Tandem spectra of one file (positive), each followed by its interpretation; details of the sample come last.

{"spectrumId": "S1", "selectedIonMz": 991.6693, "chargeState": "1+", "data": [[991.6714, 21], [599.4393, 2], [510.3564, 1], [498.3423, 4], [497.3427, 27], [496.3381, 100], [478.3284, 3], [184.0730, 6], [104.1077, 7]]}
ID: Ion formula C48H101N2O14P2+; adduct and structure open. Class: Glycerophospholipids. Estimated probability 0.98. Retention 400 s.
Peaks:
104.1077 = C5H14NO+
184.0730 = C5H15NO4P+
991.6714 = precursor

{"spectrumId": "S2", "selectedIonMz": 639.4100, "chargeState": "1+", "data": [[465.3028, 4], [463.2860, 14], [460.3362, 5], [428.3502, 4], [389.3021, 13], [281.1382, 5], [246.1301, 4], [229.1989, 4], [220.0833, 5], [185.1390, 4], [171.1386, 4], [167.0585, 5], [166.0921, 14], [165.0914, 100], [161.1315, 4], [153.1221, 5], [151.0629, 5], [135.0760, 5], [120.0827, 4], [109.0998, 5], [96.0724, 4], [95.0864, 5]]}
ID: Ion formula C35H59O10+; adduct and structure open. Estimated probability 0.92. Retention 406 s.
Peaks:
95.0864 = C7H11+
161.1315 = C12H17+
165.0914 = C10H13O2+
171.1386 = C10H19O2+
281.1382 = C15H21O5+

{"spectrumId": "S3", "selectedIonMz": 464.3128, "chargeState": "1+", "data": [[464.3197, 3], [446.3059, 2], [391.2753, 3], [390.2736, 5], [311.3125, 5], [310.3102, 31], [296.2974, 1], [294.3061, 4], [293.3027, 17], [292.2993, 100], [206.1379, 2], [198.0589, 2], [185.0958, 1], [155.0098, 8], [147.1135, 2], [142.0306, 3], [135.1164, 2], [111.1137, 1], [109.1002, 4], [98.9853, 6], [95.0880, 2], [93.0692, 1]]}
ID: Likely formula C23H46NO6P ([M+H]+, ion C23H47NO6P+). Class: Glycerophospholipids. Estimated probability 0.98. Retention 414 s.
Candidates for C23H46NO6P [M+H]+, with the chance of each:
CCCCCC=CCC=CCCCCCCCCNCCOP(=O)(O)OCC(O)CO (in silico): 0.14
other: 0.86
Peaks:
155.0098 = C3H8O5P+
292.2993 = C20H38N+ loss of C3H9O6P
310.3102 = C20H40NO+ loss of C3H7O5P

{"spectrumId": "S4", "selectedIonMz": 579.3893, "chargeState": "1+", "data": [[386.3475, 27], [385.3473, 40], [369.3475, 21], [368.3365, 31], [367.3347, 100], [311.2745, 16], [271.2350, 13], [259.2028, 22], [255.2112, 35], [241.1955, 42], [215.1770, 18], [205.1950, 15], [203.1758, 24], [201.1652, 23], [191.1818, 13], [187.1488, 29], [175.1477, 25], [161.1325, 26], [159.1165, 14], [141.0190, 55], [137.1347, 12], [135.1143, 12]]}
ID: Ion formula C33H55O8+; adduct and structure open. Class: Steroids and steroid derivatives. Estimated probability 0.99. Retention 414 s.
Peaks:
141.0190 = C6H5O4+
159.1165 = C12H15+
161.1325 = C12H17+
175.1477 = C13H19+
187.1488 = C14H19+
205.1950 = C15H25+
241.1955 = C18H25+
255.2112 = C19H27+
367.3347 = C27H43+
385.3473 = C27H45O+ loss of C6H10O7

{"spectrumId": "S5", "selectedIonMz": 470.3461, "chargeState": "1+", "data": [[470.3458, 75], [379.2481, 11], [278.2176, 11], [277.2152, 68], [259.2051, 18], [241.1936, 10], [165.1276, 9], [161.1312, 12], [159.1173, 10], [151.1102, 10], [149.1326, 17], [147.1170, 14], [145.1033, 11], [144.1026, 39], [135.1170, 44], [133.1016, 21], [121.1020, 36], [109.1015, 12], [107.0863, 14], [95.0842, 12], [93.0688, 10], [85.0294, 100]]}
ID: acylcarnitine; CAR 19:2;O2; C26H47NO6; [M+H]+. Only the carbons, unsaturation and extra oxygens of the chain are known. Retention 415 s.
Peaks:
107.0863 = C8H11+
109.1015 = C8H13+
121.1020 = C9H13+
133.1016 = C10H13+
135.1170 = C10H15+
144.1026 = C7H14NO2+
147.1170 = C11H15+
149.1326 = C11H17+
159.1173 = C12H15+
165.1276 = C11H17O+
277.2152 = C18H29O2+ loss of C8H19NO4
470.3458 = precursor

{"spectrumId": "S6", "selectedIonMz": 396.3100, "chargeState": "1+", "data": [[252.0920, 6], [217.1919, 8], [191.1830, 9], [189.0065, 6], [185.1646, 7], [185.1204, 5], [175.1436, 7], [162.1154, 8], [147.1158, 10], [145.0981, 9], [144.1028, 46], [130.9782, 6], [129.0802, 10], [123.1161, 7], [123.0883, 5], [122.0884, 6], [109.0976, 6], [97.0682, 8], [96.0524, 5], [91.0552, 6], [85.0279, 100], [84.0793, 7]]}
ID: Ion formula C23H42NO4+; adduct and structure open. Class: Fatty Acyls. Estimated probability 0.98. Retention 417 s.
Peaks:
85.0279 = C4H5O2+
123.1161 = C9H15+
147.1158 = C11H15+

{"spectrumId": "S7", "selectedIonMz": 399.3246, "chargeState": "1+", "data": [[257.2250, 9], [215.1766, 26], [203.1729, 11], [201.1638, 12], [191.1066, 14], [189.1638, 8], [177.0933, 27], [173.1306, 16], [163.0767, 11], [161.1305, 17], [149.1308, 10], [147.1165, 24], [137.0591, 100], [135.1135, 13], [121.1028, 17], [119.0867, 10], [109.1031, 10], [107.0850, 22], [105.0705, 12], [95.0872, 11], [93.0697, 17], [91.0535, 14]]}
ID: Ion formula C27H43O2+; adduct and structure open. Class: Steroids and steroid derivatives. Estimated probability 0.98. Retention 426 s.
Candidates, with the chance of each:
Secalciferol, C=C1CCC(O)CC1=CC=C1CCCC2(C)C1CCC2C(C)CCC(O)C(C)(C)O as [M+H-H2O]+: 0.11
Calcitriol, C=C1C(=CC=C2CCCC3(C)C2CCC3C(C)CCCC(C)(C)O)CC(O)CC1O as [M+H-H2O]+: 0.10
CC(C)C(=O)CCC(C)C1CCC2C3CCC4CC(=O)C=CC4(C)C3CCC12C as [M+H]+: 0.04
other: 0.75
Peaks:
91.0535 = C7H7+
93.0697 = C7H9+
105.0705 = C8H9+
107.0850 = C8H11+
137.0591 = C8H9O2+
147.1165 = C11H15+
189.1638 = C14H21+
191.1066 = C12H15O2+
201.1638 = C15H21+ loss of C12H22O2

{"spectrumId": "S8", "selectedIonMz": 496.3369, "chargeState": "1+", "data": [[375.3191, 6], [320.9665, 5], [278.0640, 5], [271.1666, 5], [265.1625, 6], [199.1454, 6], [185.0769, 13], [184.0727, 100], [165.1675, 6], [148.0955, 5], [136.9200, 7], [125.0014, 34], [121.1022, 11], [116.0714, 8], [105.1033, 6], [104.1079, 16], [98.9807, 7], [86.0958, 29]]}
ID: lysophosphatidylcholine; LPC 16:0; C24H50NO7P; [M+H]+. Retention 435 s.
Peaks:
86.0958 = C5H12N+
104.1079 = C5H14NO+
116.0714 = C5H10NO2+
184.0727 = C5H15NO4P+
271.1666 = C11H28O5P+

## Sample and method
Source: Mus musculus
Mass spectrometer: maXis
Study design: Mouse fecal samples were collected longitudinally before and after antibiotic treatment, with mice gavaged with different bile acids. The design follows each mouse over time: pre-antibiotic, during treatment, and recovery.
Preparation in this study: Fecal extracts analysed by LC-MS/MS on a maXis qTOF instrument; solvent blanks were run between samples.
Sample metadata: time: week 2, t=0; method: maXis qTOF, LC-MS/MS; treatment: antibiotics (ampicillin, vancomycin, neomycin, metronidazole) and bile acid gavage; material: feces
Data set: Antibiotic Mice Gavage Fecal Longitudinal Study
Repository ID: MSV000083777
